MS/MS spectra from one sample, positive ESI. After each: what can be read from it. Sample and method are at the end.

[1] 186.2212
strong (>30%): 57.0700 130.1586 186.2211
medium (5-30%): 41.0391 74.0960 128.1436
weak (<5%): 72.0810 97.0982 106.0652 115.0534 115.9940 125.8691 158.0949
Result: Composition C12H28N+; not identified further. Likely class: Organonitrogen compounds. Confidence 1.00.
Fragment ions: 41.0391 C3H5+; 57.0700 C4H9+; 74.0960 C4H12N+; 128.1436 C8H18N+; 130.1586 C8H20N+; 186.2211 precursor

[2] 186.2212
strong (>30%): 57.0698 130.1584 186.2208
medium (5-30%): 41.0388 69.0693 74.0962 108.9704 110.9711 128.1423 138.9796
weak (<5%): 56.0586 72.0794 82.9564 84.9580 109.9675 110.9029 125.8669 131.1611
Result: Composition C12H28N+; not identified further. Likely class: Organonitrogen compounds. Confidence 1.00.
Fragment ions: 41.0388 C3H5+; 57.0698 C4H9+; 69.0693 C5H9+; 74.0962 C4H12N+; 128.1423 C8H18N+; 130.1584 C8H20N+; 186.2208 precursor

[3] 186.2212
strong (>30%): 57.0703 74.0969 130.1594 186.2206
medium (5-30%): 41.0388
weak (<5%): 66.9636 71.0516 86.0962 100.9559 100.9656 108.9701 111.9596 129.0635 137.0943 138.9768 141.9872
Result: Composition C12H28N+; not identified further. Likely class: Organonitrogen compounds. Confidence 1.00.
Fragment ions: 41.0388 C3H5+; 57.0703 C4H9+; 74.0969 C4H12N+; 86.0962 C5H12N+; 130.1594 C8H20N+; 186.2206 precursor

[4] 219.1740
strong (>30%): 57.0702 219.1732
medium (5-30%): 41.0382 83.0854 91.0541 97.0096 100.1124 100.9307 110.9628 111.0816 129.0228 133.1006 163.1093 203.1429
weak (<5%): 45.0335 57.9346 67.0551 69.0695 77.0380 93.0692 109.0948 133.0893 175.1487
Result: Composition C15H23O+; not identified further. Confidence 1.00.
Fragment ions: 41.0382 C3H5+; 45.0335 C2H5O+; 57.0702 C4H9+; 69.0695 C5H9+; 83.0854 C6H11+; 91.0541 C7H7+; 133.1006 C10H13+; 203.1429 C14H19O+; 219.1732 precursor
Structure candidates for C15H22O [M+H]+, most likely first: 0.16 C=C1C=C(C(C)(C)C)C(=O)C(C(C)(C)C)=C1; 0.05 3,5-Di-tert-butylbenzaldehyde, CC(C)(C)c1cc(C=O)cc(C(C)(C)C)c1; 0.79 other

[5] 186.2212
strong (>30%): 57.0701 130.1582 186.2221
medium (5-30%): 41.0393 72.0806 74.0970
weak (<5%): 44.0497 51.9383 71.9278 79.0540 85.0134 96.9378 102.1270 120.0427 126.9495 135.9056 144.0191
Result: Composition C12H28N+; not identified further. Likely class: Organonitrogen compounds. Confidence 1.00.
Fragment ions: 41.0393 C3H5+; 44.0497 C2H6N+; 57.0701 C4H9+; 72.0806 C4H10N+; 74.0970 C4H12N+; 102.1270 C6H16N+; 130.1582 C8H20N+; 186.2221 precursor

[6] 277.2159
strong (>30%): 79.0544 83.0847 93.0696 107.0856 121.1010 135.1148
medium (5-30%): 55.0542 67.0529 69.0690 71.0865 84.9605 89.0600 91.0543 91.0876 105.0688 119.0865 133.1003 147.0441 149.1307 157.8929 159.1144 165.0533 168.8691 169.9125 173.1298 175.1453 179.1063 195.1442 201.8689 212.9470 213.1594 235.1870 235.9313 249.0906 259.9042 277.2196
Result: Composition C18H29O2+; not identified further. Confidence 1.00.
Fragment ions: 55.0542 C4H7+; 69.0690 C5H9+; 79.0544 C6H7+; 83.0847 C6H11+; 91.0543 C7H7+; 93.0696 C7H9+; 105.0688 C8H9+; 107.0856 C8H11+; 121.1010 C9H13+; 133.1003 C10H13+; 179.1063 C11H15O2+

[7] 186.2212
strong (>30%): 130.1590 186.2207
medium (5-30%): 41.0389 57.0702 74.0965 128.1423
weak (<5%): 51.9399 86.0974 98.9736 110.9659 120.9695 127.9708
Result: Composition C12H28N+; not identified further. Likely class: Organonitrogen compounds. Confidence 1.00.
Fragment ions: 41.0389 C3H5+; 57.0702 C4H9+; 74.0965 C4H12N+; 128.1423 C8H18N+; 130.1590 C8H20N+; 186.2207 precursor

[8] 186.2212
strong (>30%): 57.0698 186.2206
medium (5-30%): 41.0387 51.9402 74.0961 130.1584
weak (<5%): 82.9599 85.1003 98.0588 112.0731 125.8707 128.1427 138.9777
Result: Composition C12H28N+; not identified further. Likely class: Organonitrogen compounds. Confidence 1.00.
Fragment ions: 41.0387 C3H5+; 57.0698 C4H9+; 74.0961 C4H12N+; 85.1003 C6H13+; 128.1427 C8H18N+; 130.1584 C8H20N+; 186.2206 precursor

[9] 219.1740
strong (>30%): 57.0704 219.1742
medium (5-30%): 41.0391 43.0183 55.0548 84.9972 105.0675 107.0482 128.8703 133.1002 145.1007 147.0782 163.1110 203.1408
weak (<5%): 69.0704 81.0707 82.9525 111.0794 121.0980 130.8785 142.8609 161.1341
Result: Composition C15H23O+; not identified further. Confidence 1.00.
Fragment ions: 41.0391 C3H5+; 43.0183 C2H3O+; 55.0548 C4H7+; 57.0704 C4H9+; 81.0707 C6H9+; 107.0482 C7H7O+; 111.0794 C7H11O+; 133.1002 C10H13+; 145.1007 C11H13+; 163.1110 C11H15O+; 219.1742 precursor
Structure candidates for C15H22O [M+H]+, most likely first: 0.17 C=C1C=C(C(C)(C)C)C(=O)C(C(C)(C)C)=C1; 0.05 3,5-Di-tert-butylbenzaldehyde, CC(C)(C)c1cc(C=O)cc(C(C)(C)C)c1; 0.78 other

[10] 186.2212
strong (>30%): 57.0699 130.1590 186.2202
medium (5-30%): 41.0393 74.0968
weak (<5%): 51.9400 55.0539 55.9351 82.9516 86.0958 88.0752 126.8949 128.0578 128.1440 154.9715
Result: Composition C12H28N+; not identified further. Likely class: Organonitrogen compounds. Confidence 1.00.
Fragment ions: 41.0393 C3H5+; 57.0699 C4H9+; 74.0968 C4H12N+; 128.1440 C8H18N+; 130.1590 C8H20N+; 186.2202 precursor

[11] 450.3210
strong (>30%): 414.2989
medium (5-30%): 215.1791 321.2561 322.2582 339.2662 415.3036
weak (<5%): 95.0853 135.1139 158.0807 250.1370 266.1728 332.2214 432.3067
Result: [M+H]+ of C26H43NO5: Glycoursodeoxycholic acid, CC(CCC(=O)NCC(=O)O)C1CCC2C3C(O)CC4CC(O)CCC4(C)C3CCC12C, or an isomer much like it. Likely class: Steroids and steroid derivatives. Confidence 0.95.
Fragment ions: 215.1791 C16H23+; 321.2561 C24H33+; 339.2662 C24H35O+; 414.2989 C26H40NO3+

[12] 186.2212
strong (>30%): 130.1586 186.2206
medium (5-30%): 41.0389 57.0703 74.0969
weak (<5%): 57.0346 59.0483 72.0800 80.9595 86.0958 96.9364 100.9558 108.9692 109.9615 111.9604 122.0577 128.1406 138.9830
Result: Composition C12H28N+; not identified further. Likely class: Organonitrogen compounds. Confidence 1.00.
Fragment ions: 41.0389 C3H5+; 57.0703 C4H9+; 74.0969 C4H12N+; 86.0958 C5H12N+; 130.1586 C8H20N+; 186.2206 precursor

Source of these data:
Organism: Homo sapiens
Instrument: 6545 Q-TOF LC/MS
Study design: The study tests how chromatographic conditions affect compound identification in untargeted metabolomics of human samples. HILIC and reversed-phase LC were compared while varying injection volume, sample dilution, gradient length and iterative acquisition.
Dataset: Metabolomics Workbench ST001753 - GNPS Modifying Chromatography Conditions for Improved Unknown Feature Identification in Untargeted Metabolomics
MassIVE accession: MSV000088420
